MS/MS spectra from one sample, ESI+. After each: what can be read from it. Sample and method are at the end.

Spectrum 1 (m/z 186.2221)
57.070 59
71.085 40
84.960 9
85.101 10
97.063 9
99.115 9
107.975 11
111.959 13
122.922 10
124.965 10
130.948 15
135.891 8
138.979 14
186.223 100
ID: Ion formula C12H28N+; adduct and structure open. Likely class: Organonitrogen compounds. Eluted at 741 s.
Peaks: 57.070: C4H9+ (C8H19N lost) | 71.085: C5H11+ (C7H17N lost) | 85.101: C6H13+ (C6H15N lost) | 99.115: C7H15+ (C5H13N lost) | 186.223: precursor

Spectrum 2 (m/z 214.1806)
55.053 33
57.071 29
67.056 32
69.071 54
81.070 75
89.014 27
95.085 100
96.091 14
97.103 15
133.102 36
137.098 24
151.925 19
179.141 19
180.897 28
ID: Ion formula C12H24NO2+; adduct and structure open. Eluted at 744 s.
Peaks: 55.053: C4H7+ (C8H17NO2 lost) | 57.071: C4H9+ (C8H15NO2 lost) | 67.056: C5H7+ (C7H17NO2 lost) | 69.071: C5H9+ (C7H15NO2 lost) | 81.070: C6H9+ (C6H15NO2 lost) | 95.085: C7H11+ (C5H13NO2 lost) | 133.102: C10H13+ (C2H11NO2 lost)

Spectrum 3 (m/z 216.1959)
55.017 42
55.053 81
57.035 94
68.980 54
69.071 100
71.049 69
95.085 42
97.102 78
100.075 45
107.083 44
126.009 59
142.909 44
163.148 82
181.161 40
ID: Ion formula C12H26NO2+; adduct and structure open. Eluted at 755 s.
Peaks: 55.017: C3H3O+ (C9H23NO lost) | 55.053: C4H7+ (C8H19NO2 lost) | 57.035: C3H5O+ (C9H21NO lost) | 69.071: C5H9+ (C7H17NO2 lost) | 71.049: C4H7O+ (C8H19NO lost) | 95.085: C7H11+ (C5H15NO2 lost) | 97.102: C7H13+ (C5H13NO2 lost) | 100.075: C5H10NO+ (C7H16O lost) | 163.148: C12H19+ (2 H2O + NH3 lost)

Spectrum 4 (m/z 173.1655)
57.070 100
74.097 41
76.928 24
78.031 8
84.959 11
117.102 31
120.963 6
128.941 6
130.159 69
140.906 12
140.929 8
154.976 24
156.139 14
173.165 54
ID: C9H21N2O+; most likely C9H20N2O as [M+H]+. No structure assigned. Likely class: Organic carbonic acids and derivatives. Eluted at 763 s.
Peaks: 57.070: C4H9+ (C5H12N2O lost) | 74.097: C4H12N+ (C5H9NO lost) | 117.102: C5H13N2O+ (C4H8 lost) | 130.159: C8H20N+ (HNCO lost) | 156.139: C9H18NO+ (NH3 lost) | 173.165: precursor
Possible structures for C9H20N2O [M+H]+ (probability): 1,1-dibutylurea, CCCCN(CCCC)C(N)=O: 0.26 | none of these: 0.74

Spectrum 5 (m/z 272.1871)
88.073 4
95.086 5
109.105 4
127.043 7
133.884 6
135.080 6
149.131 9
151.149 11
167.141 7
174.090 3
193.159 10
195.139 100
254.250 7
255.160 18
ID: C14H26NO4+; most likely C14H22O4 as [M+NH4]+. No structure assigned. Eluted at 780 s.
Peaks: 95.086: C7H11+ (C7H15NO4 lost) | 135.080: C9H11O+ (C5H15NO3 lost) | 149.131: C11H17+ (C3H9NO4 lost) | 151.149: C11H19+ (C3H7NO4 lost) | 167.141: C11H19O+ (C3H7NO3 lost) | 193.159: C13H21O+ (CH5NO3 lost) | 195.139: C12H19O2+ (C2H7NO2 lost) | 255.160: C14H23O4+ (NH3 lost)
Possible structures for C14H22O4 [M+NH4]+ (probability): CCC1(C(C)C)OC(=O)C(=C(C)OC(C)=O)C1C: 0.16 | CC(C)(C)CC(C)(C)C1=CC(=O)OC1CC(=O)O: 0.06 | CCC1(CC)OC(=O)C(=C(C)OC(C)=O)C1(C)C: 0.05 | none of these: 0.73

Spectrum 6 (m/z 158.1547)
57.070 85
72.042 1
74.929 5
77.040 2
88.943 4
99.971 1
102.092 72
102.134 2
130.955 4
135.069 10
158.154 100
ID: C9H20NO+; most likely C9H19NO as [M+H]+. No structure assigned. Eluted at 782 s.
Peaks: 57.070: C4H9+ (C5H11NO lost) | 102.092: C5H12NO+ (C4H8 lost) | 158.154: precursor
Possible structures for C9H19NO [M+H]+ (probability): N,N-dibutylformamide, CCCCN(C=O)CCCC: 0.36 | none of these: 0.64

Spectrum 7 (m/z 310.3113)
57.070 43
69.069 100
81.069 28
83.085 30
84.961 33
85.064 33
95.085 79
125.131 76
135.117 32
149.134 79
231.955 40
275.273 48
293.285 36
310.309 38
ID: Ion formula C20H40NO+; adduct and structure open. Eluted at 790 s.
Peaks: 57.070: C4H9+ | 69.069: C5H9+ | 81.069: C6H9+ | 83.085: C6H11+ | 85.064: C5H9O+ | 95.085: C7H11+ | 125.131: C9H17+ (C11H23NO lost) | 135.117: C10H15+ (C10H25NO lost) | 149.134: C11H17+ (C9H23NO lost) | 275.273: C20H35+ (H2O + NH3 lost) | 293.285: C20H37O+ (NH3 lost) | 310.309: precursor

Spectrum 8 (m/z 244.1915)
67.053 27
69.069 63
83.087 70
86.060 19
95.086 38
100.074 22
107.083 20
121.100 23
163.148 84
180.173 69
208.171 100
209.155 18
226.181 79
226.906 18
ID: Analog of Brassylic acid (O=C(O)CCCCCCCCCCCC(=O)O); mass difference -0.9840, +HN -O. 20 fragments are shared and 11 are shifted. So [M+H]+ of C13H25NO3. The scaffold is a hypothesis. Eluted at 791 s.
Peaks: 67.053: C5H7+ (C8H19NO3 lost) | 69.069: C5H9+ (C8H17NO3 lost) | 83.087: C6H11+ (C7H15NO3 lost) | 95.086: C7H11+ (C6H15NO3 lost) | 100.074: C5H10NO+ (C8H16O2 lost) | 121.100: C9H13+ (C4H13NO3 lost) | 163.148: C12H19+ (CH7NO3 lost) | 208.171: C13H22NO+ (2 H2O lost) | 209.155: C13H21O2+ (H2O + NH3 lost) | 226.181: C13H24NO2+ (H2O lost)

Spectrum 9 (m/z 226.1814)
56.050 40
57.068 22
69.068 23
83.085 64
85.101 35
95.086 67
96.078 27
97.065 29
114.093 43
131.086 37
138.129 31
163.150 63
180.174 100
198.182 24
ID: Ion formula C13H24NO2+; adduct and structure open. Eluted at 791 s.
Peaks: 56.050: C3H6N+ (C10H18O2 lost) | 57.068: C4H9+ (C9H15NO2 lost) | 69.068: C5H9+ (C8H15NO2 lost) | 83.085: C6H11+ (C7H13NO2 lost) | 85.101: C6H13+ (C7H11NO2 lost) | 95.086: C7H11+ (C6H13NO2 lost) | 97.065: C6H9O+ (C7H15NO lost) | 114.093: C6H12NO+ (C7H12O lost) | 131.086: C10H11+ (C3H13NO2 lost) | 138.129: C9H16N+ (C4H8O2 lost) | 180.174: C12H22N+ (CH2O2 lost)

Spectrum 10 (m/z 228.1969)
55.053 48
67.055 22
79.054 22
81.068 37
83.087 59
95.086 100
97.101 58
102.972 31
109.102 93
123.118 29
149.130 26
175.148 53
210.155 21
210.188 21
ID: Ion formula C13H26NO2+; adduct and structure open. Eluted at 794 s.
Peaks: 55.053: C4H7+ (C9H19NO2 lost) | 67.055: C5H7+ (C8H19NO2 lost) | 79.054: C6H7+ (C7H19NO2 lost) | 81.068: C6H9+ (C7H17NO2 lost) | 83.087: C6H11+ (C7H15NO2 lost) | 95.086: C7H11+ (C6H15NO2 lost) | 97.101: C7H13+ (C6H13NO2 lost) | 109.102: C8H13+ (C5H13NO2 lost) | 123.118: C9H15+ (C4H11NO2 lost) | 175.148: C13H19+ (2 H2O + NH3 lost)

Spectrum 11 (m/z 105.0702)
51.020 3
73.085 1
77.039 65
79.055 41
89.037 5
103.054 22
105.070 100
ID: Ion formula C8H9+; adduct and structure open. Eluted at 800 s.
Peaks: 77.039: C6H5+ (C2H4 lost) | 79.055: C6H7+ (C2H2 lost) | 89.037: C7H5+ (CH4 lost) | 105.070: precursor

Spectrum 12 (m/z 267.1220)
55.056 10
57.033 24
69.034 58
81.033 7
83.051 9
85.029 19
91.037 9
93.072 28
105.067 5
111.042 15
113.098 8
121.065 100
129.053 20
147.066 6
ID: Ion formula C14H19O5+; adduct and structure open. Eluted at 801 s.
Peaks: 57.033: C3H5O+ | 69.034: C4H5O+ (C10H14O4 lost) | 81.033: C5H5O+ (C9H14O4 lost) | 83.051: C5H7O+ (C9H12O4 lost) | 85.029: C4H5O2+ (C10H14O3 lost) | 121.065: C8H9O+ (C6H10O4 lost) | 129.053: C6H9O3+ (C8H10O2 lost) | 147.066: C6H11O4+ (C8H8O lost)
Possible structures for C14H20O6 [M+H-H2O]+ (probability): Cc1ccc(C2OC(CO)C(O)C(C(O)CO)O2)cc1: 0.06 | Cc1ccc(C2OCC(O)C(C(O)C(O)CO)O2)cc1: 0.06 | none of these: 0.88

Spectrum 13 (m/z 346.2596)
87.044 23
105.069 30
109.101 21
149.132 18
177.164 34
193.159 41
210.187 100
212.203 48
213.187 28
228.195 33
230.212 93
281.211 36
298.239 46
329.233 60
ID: Ion formula C18H36NO5+; adduct and structure open. Eluted at 804 s.
Peaks: 87.044: C4H7O2+ | 105.069: C8H9+ | 109.101: C8H13+ | 149.132: C11H17+ (C7H19NO5 lost) | 177.164: C13H21+ (C5H15NO5 lost) | 210.187: C13H24NO+ (C5H12O4 lost) | 212.203: C13H26NO+ (C5H10O4 lost) | 228.195: C13H26NO2+ (C5H10O3 lost) | 230.212: C13H28NO2+ (C5H8O3 lost) | 281.211: C17H29O3+ (CH7NO2 lost) | 298.239: C17H32NO3+ (CH4O2 lost) | 329.233: C18H33O5+ (NH3 lost)

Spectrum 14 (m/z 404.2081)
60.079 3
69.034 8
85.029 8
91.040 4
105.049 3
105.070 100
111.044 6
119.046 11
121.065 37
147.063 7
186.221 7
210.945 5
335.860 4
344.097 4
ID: C22H30NO6+; most likely C22H26O6 as [M+NH4]+. No structure assigned. Eluted at 846 s.
Peaks: 69.034: C4H5O+ | 85.029: C4H5O2+ | 105.070: C8H9+ | 111.044: C6H7O2+ | 121.065: C8H9O+
Possible structures for C22H26O6 [M+NH4]+ (probability): Cc1ccc(C2OC3COC(c4ccc(C)cc4)OC3C(C(O)CO)O2)cc1: 0.28 | Cc1ccc(C2OCC(C(O)C(O)C3COC(c4ccc(C)cc4)O3)O2)cc1: 0.09 | Cc1ccccc1C1OC2COC(c3ccccc3C)OC2C(C(O)CO)O1: 0.04 | Cc1ccc(C2OCC(C3OC(c4ccc(C)cc4)OC3C(O)CO)O2)cc1: 0.03 | none of these: 0.56

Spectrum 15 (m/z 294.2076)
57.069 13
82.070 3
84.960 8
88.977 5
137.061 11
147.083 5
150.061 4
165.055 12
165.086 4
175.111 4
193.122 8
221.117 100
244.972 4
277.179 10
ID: Ion formula C17H28NO3+; adduct and structure open. Eluted at 856 s.
Peaks: 57.069: C4H9+ | 137.061: C8H9O2+ (C9H19NO lost) | 165.055: C9H9O3+ (C8H19N lost) | 193.122: C12H17O2+ (C5H11NO lost) | 221.117: C13H17O3+ (C4H11N lost) | 277.179: C17H25O3+ (NH3 lost)

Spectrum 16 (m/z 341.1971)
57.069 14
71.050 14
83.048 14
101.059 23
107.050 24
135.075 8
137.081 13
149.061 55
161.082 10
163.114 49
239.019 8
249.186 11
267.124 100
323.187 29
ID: C18H29O6+; most likely C18H28O6 as [M+H]+. No structure assigned. Eluted at 867 s.
Peaks: 57.069: C4H9+ | 71.050: C4H7O+ | 83.048: C5H7O+ | 101.059: C5H9O2+ | 107.050: C7H7O+ | 137.081: C5H13O4+ | 149.061: C9H9O2+ (C9H20O4 lost) | 161.082: C7H13O4+ (C11H16O2 lost) | 249.186: C16H25O2+ (C2H4O4 lost) | 267.124: C14H19O5+ (C4H10O lost) | 323.187: C18H27O5+ (H2O lost)
Possible structures for C18H28O6 [M+H]+ (probability): CC(C)(C)c1cc(CCC(=O)OCC(CO)(CO)CO)ccc1O (in silico): 0.21 | none of these: 0.79

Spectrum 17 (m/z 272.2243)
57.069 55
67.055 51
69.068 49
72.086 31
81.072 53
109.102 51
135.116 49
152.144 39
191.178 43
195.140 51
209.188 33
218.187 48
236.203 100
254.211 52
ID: C15H30NO3+; most likely C15H29NO3 as [M+H]+. No structure assigned. Eluted at 882 s.
Peaks: 57.069: C4H9+ | 67.055: C5H7+ | 81.072: C6H9+ (C9H21NO3 lost) | 109.102: C8H13+ (C7H17NO3 lost) | 135.116: C10H15+ (C5H15NO3 lost) | 152.144: C10H18N+ (C5H12O3 lost) | 191.178: C14H23+ (CH7NO3 lost) | 209.188: C14H25O+ (CH5NO2 lost) | 236.203: C15H26NO+ (2 H2O lost) | 254.211: C15H28NO2+ (H2O lost)
Possible structures for C15H29NO3 [M+H]+ (probability): 15-amino-15-oxopentadecanoic acid, NC(=O)CCCCCCCCCCCCCC(=O)O (in silico): 0.11 | none of these: 0.89

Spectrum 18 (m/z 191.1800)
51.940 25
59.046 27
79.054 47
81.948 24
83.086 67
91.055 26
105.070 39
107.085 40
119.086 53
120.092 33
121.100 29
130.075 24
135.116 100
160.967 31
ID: Ion formula C14H23+; adduct and structure open. Eluted at 883 s.
Peaks: 79.054: C6H7+ (C8H16 lost) | 83.086: C6H11+ (C8H12 lost) | 91.055: C7H7+ (C7H16 lost) | 105.070: C8H9+ (C6H14 lost) | 107.085: C8H11+ (C6H12 lost) | 119.086: C9H11+ (C5H12 lost) | 121.100: C9H13+ (C5H10 lost) | 135.116: C10H15+ (C4H8 lost)

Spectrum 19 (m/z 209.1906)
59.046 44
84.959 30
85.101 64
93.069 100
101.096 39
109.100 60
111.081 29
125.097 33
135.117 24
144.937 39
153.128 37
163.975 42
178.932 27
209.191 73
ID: Ion formula C14H25O+; adduct and structure open. Eluted at 885 s.
Peaks: 85.101: C6H13+ (C8H12O lost) | 93.069: C7H9+ (C7H16O lost) | 101.096: C6H13O+ (C8H12 lost) | 109.100: C8H13+ (C6H12O lost) | 111.081: C7H11O+ (C7H14 lost) | 125.097: C8H13O+ (C6H12 lost) | 135.117: C10H15+ (C4H10O lost) | 153.128: C10H17O+ (C4H8 lost) | 209.191: precursor

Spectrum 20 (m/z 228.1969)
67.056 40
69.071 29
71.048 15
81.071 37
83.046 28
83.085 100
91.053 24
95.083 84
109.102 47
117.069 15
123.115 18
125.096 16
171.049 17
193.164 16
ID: Ion formula C13H26NO2+; adduct and structure open. Eluted at 891 s.
Peaks: 69.071: C5H9+ (C8H17NO2 lost) | 71.048: C4H7O+ (C9H19NO lost) | 81.071: C6H9+ (C7H17NO2 lost) | 83.085: C6H11+ (C7H15NO2 lost) | 91.053: C7H7+ (C6H19NO2 lost) | 109.102: C8H13+ (C5H13NO2 lost) | 117.069: C9H9+ (C4H17NO2 lost) | 123.115: C9H15+ (C4H11NO2 lost) | 125.096: C8H13O+ (C5H13NO lost)

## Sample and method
MS platform: 6545 Q-TOF LC/MS
Run type: blank
Project: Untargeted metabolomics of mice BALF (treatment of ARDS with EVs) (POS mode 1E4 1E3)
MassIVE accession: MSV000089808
